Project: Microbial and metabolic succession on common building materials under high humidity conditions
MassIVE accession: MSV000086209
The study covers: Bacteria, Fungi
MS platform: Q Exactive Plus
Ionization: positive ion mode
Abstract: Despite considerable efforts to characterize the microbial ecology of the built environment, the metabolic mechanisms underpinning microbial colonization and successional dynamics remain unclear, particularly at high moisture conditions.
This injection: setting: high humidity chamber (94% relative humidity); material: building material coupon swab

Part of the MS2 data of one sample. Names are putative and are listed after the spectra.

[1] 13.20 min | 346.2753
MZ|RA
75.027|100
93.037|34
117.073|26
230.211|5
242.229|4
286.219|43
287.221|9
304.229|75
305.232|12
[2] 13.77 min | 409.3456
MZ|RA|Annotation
55.055|16|C4H7+
57.070|7|C4H9+
69.070|92|C5H9+
81.070|14|C6H9+
83.086|100|C6H11+
95.086|4|
97.101|10|C7H13+
109.101|3|
199.149|7|C15H19+
211.148|8|C16H19+
284.177|25|
368.258|21|
369.260|3|
[3] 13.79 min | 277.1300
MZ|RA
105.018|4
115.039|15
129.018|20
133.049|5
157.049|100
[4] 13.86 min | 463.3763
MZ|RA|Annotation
68.051|3|
69.070|6|C5H9+
81.070|22|C6H9+
95.086|8|C7H11+
107.085|4|C8H11+
109.101|16|C8H13+
123.116|6|C9H15+
137.059|5|C8H9O2+
137.130|4|
139.075|4|C8H11O2+
149.132|5|C11H17+
167.070|100|C9H11O3+
177.091|4|
185.115|16|
193.085|5|C11H13O3+
253.981|3|
[5] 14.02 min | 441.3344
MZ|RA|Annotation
69.070|31|C5H9+
75.051|6|
83.086|14|C6H11+
338.157|9|
395.330|100|C28H43O+ (CH2O2 lost)
396.334|17|

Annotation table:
1 (346.2753): Unassigned.
2 (409.3456): Composition C29H45O+; not identified further.
3 (277.1300): Not annotated.
4 (463.3763): Ion formula probably C29H51O4+.
Possible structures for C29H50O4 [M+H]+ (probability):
  Alpha-Tocospiro A, CC(=O)C1(O)C(C)=C(C)C(=O)C12CCC(C)(CCCC(C)CCCC(C)CCCC(C)C)O2, p=0.34
  CC(=O)C12OC(C)(CCCC(C)CCCC(C)CCCC(C)C)CCC1(O)C(=O)C(C)=C2C, p=0.05
  none of these, p=0.61
5 (441.3344): Composition C29H45O3+; not identified further.
